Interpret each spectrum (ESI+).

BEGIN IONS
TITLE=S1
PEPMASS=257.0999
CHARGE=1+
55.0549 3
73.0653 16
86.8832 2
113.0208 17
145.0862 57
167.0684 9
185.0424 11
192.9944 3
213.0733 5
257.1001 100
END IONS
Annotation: Ion C10H18NaO6+, likely [M+Na]+ of C10H18O6; structure open. Class: Carboxylic acids and derivatives. RT = 4.4 min.
Peaks: m/z 55.0549 C4H7+; m/z 73.0653 C4H9O+; m/z 113.0208 C3H6NaO3+; m/z 145.0862 C7H13O3+; m/z 167.0684 C7H12NaO3+ (C3H6O3 lost); m/z 185.0424 C6H10NaO5+ (C4H8O lost); m/z 213.0733 C8H14NaO5+ (C2H4O lost); m/z 257.1001 precursor

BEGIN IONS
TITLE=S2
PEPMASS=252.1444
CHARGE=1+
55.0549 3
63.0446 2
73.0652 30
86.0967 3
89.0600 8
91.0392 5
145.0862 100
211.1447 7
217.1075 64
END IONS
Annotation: Composition C10H22NO6+; not identified further. RT = 4.4 min.
Peaks: m/z 73.0652 C4H9O+; m/z 89.0600 C4H9O2+; m/z 91.0392 C3H7O3+; m/z 145.0862 C7H13O3+; m/z 217.1075 C10H17O5+ (H2O + NH3 lost)

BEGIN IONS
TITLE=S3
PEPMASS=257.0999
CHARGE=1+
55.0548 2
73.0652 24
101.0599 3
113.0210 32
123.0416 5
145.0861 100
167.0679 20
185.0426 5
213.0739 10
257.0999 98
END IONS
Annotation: Ion C10H18NaO6+, likely [M+Na]+ of C10H18O6; structure open. Class: Carboxylic acids and derivatives. RT = 4.4 min.
Peaks: m/z 73.0652 C4H9O+; m/z 113.0210 C3H6NaO3+; m/z 123.0416 C5H8NaO2+; m/z 145.0861 C7H13O3+; m/z 167.0679 C7H12NaO3+ (C3H6O3 lost); m/z 185.0426 C6H10NaO5+ (C4H8O lost); m/z 213.0739 C8H14NaO5+ (C2H4O lost); m/z 257.0999 precursor

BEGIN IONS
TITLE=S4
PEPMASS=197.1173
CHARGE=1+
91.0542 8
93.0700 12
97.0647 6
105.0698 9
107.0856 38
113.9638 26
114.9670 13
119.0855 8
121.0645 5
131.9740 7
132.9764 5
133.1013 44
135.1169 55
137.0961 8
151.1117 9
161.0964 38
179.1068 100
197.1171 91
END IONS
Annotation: Putatively Loliolide (C11H16O3, [M+H]+): CC1(C)CC(O)CC2(C)OC(=O)C=C12. (Benzofurans). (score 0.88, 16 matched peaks). RT = 4.8 min.
Peaks: m/z 91.0542 C7H7+; m/z 93.0700 C7H9+; m/z 105.0698 C8H9+ (C3H8O3 lost); m/z 107.0856 C8H11+ (C3H6O3 lost); m/z 119.0855 C9H11+ (C2H6O3 lost); m/z 121.0645 C8H9O+ (C3H8O2 lost); m/z 133.1013 C10H13+ (CH2O2 + H2O lost); m/z 135.1169 C10H15+ (CH2O3 lost); m/z 137.0961 C9H13O+ (C2H4O2 lost); m/z 151.1117 C10H15O+ (CH2O2 lost); m/z 161.0964 C11H13O+ (2 H2O lost); m/z 179.1068 C11H15O2+ (H2O lost); m/z 197.1171 precursor

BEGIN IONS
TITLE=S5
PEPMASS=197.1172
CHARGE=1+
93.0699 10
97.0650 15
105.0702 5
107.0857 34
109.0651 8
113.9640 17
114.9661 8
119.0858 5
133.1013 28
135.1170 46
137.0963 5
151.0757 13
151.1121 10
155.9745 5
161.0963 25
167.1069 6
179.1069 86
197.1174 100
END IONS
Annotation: [M+H]+, C11H16O3, CC1(C)CC(O)CC2(C)OC(=O)C=C12, Loliolide [level 2]. Compound class: Organoheterocyclic compounds / Benzofurans. RT = 5.0 min.
Peaks: m/z 93.0699 C7H9+; m/z 105.0702 C8H9+ (C3H8O3 lost); m/z 107.0857 C8H11+ (C3H6O3 lost); m/z 109.0651 C7H9O+ (C4H8O2 lost); m/z 119.0858 C9H11+ (C2H6O3 lost); m/z 133.1013 C10H13+ (CH2O2 + H2O lost); m/z 135.1170 C10H15+ (CH2O3 lost); m/z 137.0963 C9H13O+ (C2H4O2 lost); m/z 151.0757 C9H11O2+ (C2H6O lost); m/z 151.1121 C10H15O+ (CH2O2 lost); m/z 161.0963 C11H13O+ (2 H2O lost); m/z 179.1069 C11H15O2+ (H2O lost); m/z 197.1174 precursor

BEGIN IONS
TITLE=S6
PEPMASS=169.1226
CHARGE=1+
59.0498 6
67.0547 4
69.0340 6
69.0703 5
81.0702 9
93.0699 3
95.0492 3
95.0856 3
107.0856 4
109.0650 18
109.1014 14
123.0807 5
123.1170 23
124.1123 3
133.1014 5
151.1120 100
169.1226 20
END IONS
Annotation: Ion C10H17O2+, likely [M+H]+ of C10H16O2; structure open. RT = 5.0 min.
Chance of each structure for C10H16O2 [M+H]+: CC1=CC(=O)C(O)C(C)CC1C 0.06; 5-(2-hydroxypropan-2-yl)-3-methylcyclohex-2-en-1-one, CC1=CC(=O)CC(C(C)(C)O)C1 0.05; 8-Hydroxycarvotanacetone, CC1=CCC(C(C)(C)O)CC1=O 0.04; CC1=CC(O)C(C(C)C)CC1=O 0.04; something else 0.81
Peaks: m/z 59.0498 C3H7O+; m/z 69.0340 C4H5O+; m/z 69.0703 C5H9+; m/z 81.0702 C6H9+ (C4H8O2 lost); m/z 107.0856 C8H11+ (C2H6O2 lost); m/z 109.0650 C7H9O+ (C3H8O lost); m/z 109.1014 C8H13+ (C2H4O2 lost); m/z 123.0807 C8H11O+ (C2H6O lost); m/z 123.1170 C9H15+ (CH2O2 lost); m/z 133.1014 C10H13+ (2 H2O lost); m/z 151.1120 C10H15O+ (H2O lost); m/z 169.1226 precursor

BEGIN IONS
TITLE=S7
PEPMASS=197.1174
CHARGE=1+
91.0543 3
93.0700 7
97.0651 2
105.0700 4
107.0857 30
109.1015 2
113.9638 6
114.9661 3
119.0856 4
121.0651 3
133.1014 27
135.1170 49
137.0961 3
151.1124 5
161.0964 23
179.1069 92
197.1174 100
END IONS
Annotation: Loliolide, C11H16O3, [M+H]+, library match (level 2). SMILES CC1(C)CC(O)CC2(C)OC(=O)C=C12. Compound class: Organoheterocyclic compounds > Benzofurans. RT = 5.1 min.
Peaks: m/z 91.0543 C7H7+; m/z 93.0700 C7H9+; m/z 105.0700 C8H9+ (C3H8O3 lost); m/z 107.0857 C8H11+ (C3H6O3 lost); m/z 109.1015 C8H13+ (C3H4O3 lost); m/z 119.0856 C9H11+ (C2H6O3 lost); m/z 121.0651 C8H9O+ (C3H8O2 lost); m/z 133.1014 C10H13+ (CH2O2 + H2O lost); m/z 135.1170 C10H15+ (CH2O3 lost); m/z 137.0961 C9H13O+ (C2H4O2 lost); m/z 151.1124 C10H15O+ (CH2O2 lost); m/z 161.0964 C11H13O+ (2 H2O lost); m/z 179.1069 C11H15O2+ (H2O lost); m/z 197.1174 precursor

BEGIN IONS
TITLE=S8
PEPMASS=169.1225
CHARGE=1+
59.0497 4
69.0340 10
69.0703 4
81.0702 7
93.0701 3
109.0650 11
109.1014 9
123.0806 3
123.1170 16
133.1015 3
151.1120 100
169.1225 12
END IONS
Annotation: Ion C10H17O2+, likely [M+H]+ of C10H16O2; structure open. RT = 5.1 min.
Chance of each structure for C10H16O2 [M+H]+: CC1=CC(=O)C(O)C(C)CC1C 0.06; 5-(2-hydroxypropan-2-yl)-3-methylcyclohex-2-en-1-one, CC1=CC(=O)CC(C(C)(C)O)C1 0.05; 8-Hydroxycarvotanacetone, CC1=CCC(C(C)(C)O)CC1=O 0.04; CC1=CC(O)C(C(C)C)CC1=O 0.04; something else 0.81
Peaks: m/z 59.0497 C3H7O+; m/z 69.0340 C4H5O+; m/z 81.0702 C6H9+ (C4H8O2 lost); m/z 109.0650 C7H9O+ (C3H8O lost); m/z 109.1014 C8H13+ (C2H4O2 lost); m/z 123.1170 C9H15+ (CH2O2 lost); m/z 151.1120 C10H15O+ (H2O lost); m/z 169.1225 precursor

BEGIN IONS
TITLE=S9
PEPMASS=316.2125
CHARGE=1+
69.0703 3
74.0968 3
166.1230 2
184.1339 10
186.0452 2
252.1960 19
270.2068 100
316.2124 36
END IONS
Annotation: Ion C16H30NO5+, likely [M+H]+ of C16H29NO5; structure open. Class: Carboxylic acids and derivatives. RT = 5.2 min.
Peaks: m/z 184.1339 C10H18NO2+; m/z 252.1960 C15H26NO2+ (CH2O2 + H2O lost); m/z 270.2068 C15H28NO3+ (CH2O2 lost); m/z 316.2124 precursor

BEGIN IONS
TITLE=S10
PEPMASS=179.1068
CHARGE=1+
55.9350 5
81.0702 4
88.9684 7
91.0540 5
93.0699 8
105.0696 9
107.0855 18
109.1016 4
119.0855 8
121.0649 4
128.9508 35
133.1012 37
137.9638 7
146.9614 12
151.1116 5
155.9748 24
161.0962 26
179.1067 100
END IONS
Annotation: Composition C11H15O2+; not identified further. RT = 5.2 min.
Chance of each structure: Loliolide, CC1(C)CC(O)CC2(C)OC(=O)C=C12 as [M+H-H2O]+ 0.11; 4a,7-dimethyl-6,8a-dihydro-5H-chromen-2-one, CC1=CC2OC(=O)C=CC2(C)CC1 as [M+H]+ 0.04; something else 0.85
Peaks: m/z 81.0702 C6H9+ (C5H6O2 lost); m/z 91.0540 C7H7+ (C4H8O2 lost); m/z 93.0699 C7H9+ (C4H6O2 lost); m/z 105.0696 C8H9+ (C3H6O2 lost); m/z 107.0855 C8H11+ (C3H4O2 lost); m/z 109.1016 C8H13+ (C3H2O2 lost); m/z 119.0855 C9H11+ (C2H4O2 lost); m/z 121.0649 C8H9O+ (C3H6O lost); m/z 133.1012 C10H13+ (CH2O2 lost); m/z 151.1116 C10H15O+ (CO lost); m/z 161.0962 C11H13O+ (H2O lost); m/z 179.1067 precursor

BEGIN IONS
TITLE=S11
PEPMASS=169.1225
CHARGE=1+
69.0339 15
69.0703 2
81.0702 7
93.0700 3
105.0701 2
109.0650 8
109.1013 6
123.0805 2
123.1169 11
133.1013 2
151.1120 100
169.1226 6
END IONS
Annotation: Ion C10H17O2+, likely [M+H]+ of C10H16O2; structure open. RT = 5.2 min.
Chance of each structure for C10H16O2 [M+H]+: CC1=CC(=O)C(O)C(C)CC1C 0.06; 5-(2-hydroxypropan-2-yl)-3-methylcyclohex-2-en-1-one, CC1=CC(=O)CC(C(C)(C)O)C1 0.05; 8-Hydroxycarvotanacetone, CC1=CCC(C(C)(C)O)CC1=O 0.04; CC1=CC(O)C(C(C)C)CC1=O 0.04; something else 0.81
Peaks: m/z 69.0339 C4H5O+; m/z 81.0702 C6H9+ (C4H8O2 lost); m/z 109.0650 C7H9O+ (C3H8O lost); m/z 109.1013 C8H13+ (C2H4O2 lost); m/z 123.1169 C9H15+ (CH2O2 lost); m/z 151.1120 C10H15O+ (H2O lost); m/z 169.1226 precursor

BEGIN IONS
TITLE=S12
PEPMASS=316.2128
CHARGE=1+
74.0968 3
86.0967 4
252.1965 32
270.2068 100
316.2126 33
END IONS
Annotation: Ion C16H30NO5+, likely [M+H]+ of C16H29NO5; structure open. Class: Carboxylic acids and derivatives. RT = 5.3 min.
Peaks: m/z 252.1965 C15H26NO2+ (CH2O2 + H2O lost); m/z 270.2068 C15H28NO3+ (CH2O2 lost); m/z 316.2126 precursor

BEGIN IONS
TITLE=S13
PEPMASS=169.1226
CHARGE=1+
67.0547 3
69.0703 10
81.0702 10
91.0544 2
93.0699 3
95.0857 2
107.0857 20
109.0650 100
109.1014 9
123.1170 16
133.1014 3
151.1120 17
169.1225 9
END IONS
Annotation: Composition C10H17O2+; not identified further. RT = 5.3 min.
Peaks: m/z 69.0703 C5H9+; m/z 81.0702 C6H9+ (C4H8O2 lost); m/z 107.0857 C8H11+ (C2H6O2 lost); m/z 109.0650 C7H9O+ (C3H8O lost); m/z 109.1014 C8H13+ (C2H4O2 lost); m/z 123.1170 C9H15+ (CH2O2 lost); m/z 151.1120 C10H15O+ (H2O lost); m/z 169.1225 precursor

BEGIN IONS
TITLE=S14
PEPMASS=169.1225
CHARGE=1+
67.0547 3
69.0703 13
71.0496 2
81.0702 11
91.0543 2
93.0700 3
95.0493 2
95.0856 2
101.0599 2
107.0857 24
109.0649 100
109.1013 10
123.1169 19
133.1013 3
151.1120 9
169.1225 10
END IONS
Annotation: Composition C10H17O2+; not identified further. RT = 5.4 min.
Peaks: m/z 69.0703 C5H9+; m/z 81.0702 C6H9+ (C4H8O2 lost); m/z 107.0857 C8H11+ (C2H6O2 lost); m/z 109.0649 C7H9O+ (C3H8O lost); m/z 109.1013 C8H13+ (C2H4O2 lost); m/z 123.1169 C9H15+ (CH2O2 lost); m/z 151.1120 C10H15O+ (H2O lost); m/z 169.1225 precursor

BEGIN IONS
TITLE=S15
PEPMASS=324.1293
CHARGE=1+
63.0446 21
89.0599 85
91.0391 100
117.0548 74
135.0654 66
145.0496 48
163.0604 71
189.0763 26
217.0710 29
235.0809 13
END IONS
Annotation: Composition C12H22NO9+; not identified further. Class: Carboxylic acids and derivatives. RT = 5.4 min.
Peaks: m/z 63.0446 C2H7O2+; m/z 89.0599 C4H9O2+; m/z 91.0391 C3H7O3+; m/z 117.0548 C5H9O3+; m/z 135.0654 C5H11O4+; m/z 145.0496 C6H9O4+; m/z 163.0604 C6H11O5+; m/z 189.0763 C8H13O5+; m/z 217.0710 C9H13O6+; m/z 235.0809 C9H15O7+ (C3H7NO2 lost)

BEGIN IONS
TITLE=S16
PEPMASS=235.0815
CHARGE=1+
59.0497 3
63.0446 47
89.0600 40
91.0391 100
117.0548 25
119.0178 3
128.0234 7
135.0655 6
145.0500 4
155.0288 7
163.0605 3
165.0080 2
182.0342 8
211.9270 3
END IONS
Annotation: Ion C9H15O7+, likely [M+H]+ of C9H14O7; structure open. RT = 5.5 min.
Chance of each structure for C9H14O7 [M+H]+: 2-[2-(2-hydroxypropanoyloxy)propanoyloxy]propanoic acid, CC(O)C(=O)OC(C)C(=O)OC(C)C(=O)O 0.33; CC(O)C(=O)OC(=O)C(C)OC(=O)C(C)O 0.05; COC(=O)COC(=O)C(C)OC(=O)C(C)O 0.04; something else 0.58
Peaks: m/z 63.0446 C2H7O2+; m/z 89.0600 C4H9O2+; m/z 91.0391 C3H7O3+; m/z 117.0548 C5H9O3+; m/z 135.0655 C5H11O4+; m/z 145.0500 C6H9O4+ (C3H6O3 lost)

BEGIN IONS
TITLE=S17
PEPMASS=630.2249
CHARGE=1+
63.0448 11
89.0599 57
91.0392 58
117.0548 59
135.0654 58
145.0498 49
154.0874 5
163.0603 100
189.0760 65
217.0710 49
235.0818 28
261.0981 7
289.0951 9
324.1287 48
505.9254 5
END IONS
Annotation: Composition C24H40NO18+; not identified further. Class: Carboxylic acids and derivatives. RT = 5.5 min.
Peaks: m/z 63.0448 C2H7O2+; m/z 89.0599 C4H9O2+; m/z 91.0392 C3H7O3+; m/z 117.0548 C5H9O3+; m/z 135.0654 C5H11O4+; m/z 145.0498 C6H9O4+; m/z 154.0874 C8H12NO2+; m/z 163.0603 C6H11O5+; m/z 189.0760 C8H13O5+; m/z 217.0710 C9H13O6+; m/z 235.0818 C9H15O7+; m/z 261.0981 C11H17O7+; m/z 324.1287 C12H22NO9+

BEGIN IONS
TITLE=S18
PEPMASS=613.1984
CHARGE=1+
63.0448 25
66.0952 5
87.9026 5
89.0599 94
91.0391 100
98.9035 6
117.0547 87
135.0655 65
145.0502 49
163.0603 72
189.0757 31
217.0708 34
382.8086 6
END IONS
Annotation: Best ion formula, uncertain: C24H37O18+. RT = 5.5 min.
Chance of each structure: CC(O)C(=O)OC(C)C(=O)OC(C)C(=O)OC(C)C(=O)O as [2M+H]+ 0.20; CC(O)C(=O)OC(C)C(=O)OC(C)C(=O)OC(C)C(=O)OC(C)C(=O)OC(C)C(=O)OC(C)C(=O)OC(C)C(O)(O)O as [M+H]+ (in silico) 0.09; something else 0.71
Peaks: m/z 63.0448 C2H7O2+; m/z 89.0599 C4H9O2+; m/z 91.0391 C3H7O3+; m/z 117.0547 C5H9O3+; m/z 135.0655 C5H11O4+; m/z 145.0502 C6H9O4+; m/z 163.0603 C6H11O5+; m/z 189.0757 C8H13O5+; m/z 217.0708 C9H13O6+

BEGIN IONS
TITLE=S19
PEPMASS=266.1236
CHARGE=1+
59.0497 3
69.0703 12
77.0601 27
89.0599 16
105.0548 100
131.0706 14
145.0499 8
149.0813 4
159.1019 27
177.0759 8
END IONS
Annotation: Composition C10H20NO7+; not identified further. Class: Carboxylic acids and derivatives. RT = 5.5 min.
Peaks: m/z 69.0703 C5H9+; m/z 77.0601 C3H9O2+; m/z 89.0599 C4H9O2+; m/z 105.0548 C4H9O3+; m/z 131.0706 C6H11O3+; m/z 145.0499 C6H9O4+; m/z 149.0813 C6H13O4+; m/z 159.1019 C8H15O3+; m/z 177.0759 C7H13O5+ (C3H7NO2 lost)

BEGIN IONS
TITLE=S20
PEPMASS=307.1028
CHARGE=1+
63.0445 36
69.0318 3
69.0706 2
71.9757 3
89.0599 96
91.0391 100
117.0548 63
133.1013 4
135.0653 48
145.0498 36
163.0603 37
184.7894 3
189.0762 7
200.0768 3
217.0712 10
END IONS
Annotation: Composition C12H19O9+; not identified further. Class: Carboxylic acids and derivatives. RT = 5.5 min.
Peaks: m/z 63.0445 C2H7O2+; m/z 89.0599 C4H9O2+; m/z 91.0391 C3H7O3+; m/z 117.0548 C5H9O3+; m/z 133.1013 C10H13+; m/z 135.0653 C5H11O4+; m/z 145.0498 C6H9O4+; m/z 163.0603 C6H11O5+; m/z 189.0762 C8H13O5+; m/z 217.0712 C9H13O6+ (C3H6O3 lost)

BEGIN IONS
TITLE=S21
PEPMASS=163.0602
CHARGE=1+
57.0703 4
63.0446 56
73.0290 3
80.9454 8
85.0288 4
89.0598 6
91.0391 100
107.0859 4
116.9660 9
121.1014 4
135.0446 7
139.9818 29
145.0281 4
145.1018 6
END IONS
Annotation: Composition C6H11O5+; not identified further. RT = 5.6 min.
Peaks: m/z 57.0703 C4H9+; m/z 63.0446 C2H7O2+; m/z 89.0598 C4H9O2+ (C2H2O3 lost); m/z 91.0391 C3H7O3+ (C3H4O2 lost)

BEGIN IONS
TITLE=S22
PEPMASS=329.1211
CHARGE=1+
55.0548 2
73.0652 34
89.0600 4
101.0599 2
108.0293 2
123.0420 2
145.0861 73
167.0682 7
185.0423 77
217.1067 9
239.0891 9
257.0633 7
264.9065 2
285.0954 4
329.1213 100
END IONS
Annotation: Ion C13H22NaO8+, likely [M+Na]+ of C13H22O8; structure open. RT = 5.7 min.
Peaks: m/z 73.0652 C4H9O+; m/z 89.0600 C4H9O2+; m/z 145.0861 C7H13O3+; m/z 167.0682 C7H12NaO3+; m/z 185.0423 C6H10NaO5+; m/z 217.1067 C10H17O5+; m/z 239.0891 C10H16NaO5+ (C3H6O3 lost); m/z 257.0633 C9H14NaO7+ (C4H8O lost); m/z 285.0954 C11H18NaO7+ (C2H4O lost); m/z 329.1213 precursor

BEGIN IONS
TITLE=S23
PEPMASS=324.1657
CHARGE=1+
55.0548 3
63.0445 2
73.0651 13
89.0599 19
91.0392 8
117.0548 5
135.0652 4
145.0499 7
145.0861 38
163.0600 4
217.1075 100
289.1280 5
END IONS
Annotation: Composition C13H26NO8+; not identified further. RT = 5.7 min.
Peaks: m/z 73.0651 C4H9O+; m/z 89.0599 C4H9O2+; m/z 91.0392 C3H7O3+; m/z 117.0548 C5H9O3+; m/z 135.0652 C5H11O4+; m/z 145.0499 C6H9O4+; m/z 145.0861 C7H13O3+; m/z 163.0600 C6H11O5+; m/z 217.1075 C10H17O5+; m/z 289.1280 C13H21O7+ (H2O + NH3 lost)

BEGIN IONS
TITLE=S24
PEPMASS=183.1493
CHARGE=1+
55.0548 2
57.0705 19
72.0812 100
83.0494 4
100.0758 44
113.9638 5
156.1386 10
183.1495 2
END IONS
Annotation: Composition C10H19N2O+; not identified further. RT = 5.8 min.
Peaks: m/z 57.0705 C4H9+; m/z 72.0812 C4H10N+; m/z 100.0758 C5H10NO+ (C5H9N lost); m/z 156.1386 C9H18NO+ (HCN lost); m/z 183.1495 precursor

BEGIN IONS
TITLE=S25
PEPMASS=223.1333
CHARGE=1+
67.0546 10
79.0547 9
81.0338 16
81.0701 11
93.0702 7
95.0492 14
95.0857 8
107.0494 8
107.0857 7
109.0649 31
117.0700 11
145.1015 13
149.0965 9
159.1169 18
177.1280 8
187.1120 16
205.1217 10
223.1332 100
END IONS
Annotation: Composition C13H19O3+; not identified further. RT = 5.8 min.
Peaks: m/z 67.0546 C5H7+; m/z 79.0547 C6H7+; m/z 81.0338 C5H5O+; m/z 81.0701 C6H9+; m/z 93.0702 C7H9+; m/z 95.0492 C6H7O+; m/z 95.0857 C7H11+; m/z 107.0494 C7H7O+; m/z 107.0857 C8H11+; m/z 109.0649 C7H9O+; m/z 117.0700 C9H9+; m/z 145.1015 C11H13+ (C2H6O3 lost); m/z 149.0965 C10H13O+ (C3H6O2 lost); m/z 159.1169 C12H15+ (CH2O2 + H2O lost); m/z 177.1280 C12H17O+ (CH2O2 lost); m/z 187.1120 C13H15O+ (2 H2O lost); m/z 205.1217 C13H17O2+ (H2O lost); m/z 223.1332 precursor

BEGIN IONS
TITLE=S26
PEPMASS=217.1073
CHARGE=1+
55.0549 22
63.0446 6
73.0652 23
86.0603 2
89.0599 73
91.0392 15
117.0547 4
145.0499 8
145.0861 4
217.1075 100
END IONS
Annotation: Level 4: C10H17O5+. RT = 5.8 min.
Peaks: m/z 55.0549 C4H7+; m/z 63.0446 C2H7O2+; m/z 73.0652 C4H9O+; m/z 89.0599 C4H9O2+; m/z 91.0392 C3H7O3+; m/z 117.0547 C5H9O3+; m/z 145.0499 C6H9O4+ (C4H8O lost); m/z 145.0861 C7H13O3+ (C3H4O2 lost); m/z 217.1075 precursor

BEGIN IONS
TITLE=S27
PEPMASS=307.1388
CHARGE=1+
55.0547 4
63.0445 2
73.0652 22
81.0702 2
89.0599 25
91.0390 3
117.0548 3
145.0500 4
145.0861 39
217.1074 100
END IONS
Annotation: Composition C13H23O8+; not identified further. RT = 5.8 min.
Peaks: m/z 55.0547 C4H7+; m/z 73.0652 C4H9O+; m/z 89.0599 C4H9O2+; m/z 145.0861 C7H13O3+; m/z 217.1074 C10H17O5+ (C3H6O3 lost)

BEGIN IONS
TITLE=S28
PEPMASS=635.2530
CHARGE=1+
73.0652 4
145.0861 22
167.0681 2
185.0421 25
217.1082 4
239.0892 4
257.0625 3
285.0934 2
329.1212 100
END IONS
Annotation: Composition C26H44NaO16+; not identified further. RT = 5.8 min.
Peaks: m/z 73.0652 C4H9O+; m/z 145.0861 C7H13O3+; m/z 185.0421 C6H10NaO5+; m/z 329.1212 C13H22NaO8+

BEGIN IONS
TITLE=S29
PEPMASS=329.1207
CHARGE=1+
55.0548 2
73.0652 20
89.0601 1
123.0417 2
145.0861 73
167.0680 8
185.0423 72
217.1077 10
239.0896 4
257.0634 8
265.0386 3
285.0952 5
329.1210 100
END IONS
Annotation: Ion C13H22NaO8+, likely [M+Na]+ of C13H22O8; structure open. RT = 5.9 min.
Peaks: m/z 73.0652 C4H9O+; m/z 145.0861 C7H13O3+; m/z 167.0680 C7H12NaO3+; m/z 185.0423 C6H10NaO5+; m/z 217.1077 C10H17O5+; m/z 239.0896 C10H16NaO5+ (C3H6O3 lost); m/z 257.0634 C9H14NaO7+ (C4H8O lost); m/z 285.0952 C11H18NaO7+ (C2H4O lost); m/z 329.1210 precursor

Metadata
Mass spectrometer: Q Exactive
Study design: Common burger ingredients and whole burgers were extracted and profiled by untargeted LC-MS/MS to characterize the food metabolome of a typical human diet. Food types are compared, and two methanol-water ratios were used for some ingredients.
This injection: material: Pickles; method: reverse phase C18, positive ESI, Q Exactive; extract: methanol-water 1:1
Dataset: Burger ingredients common human diet
MassIVE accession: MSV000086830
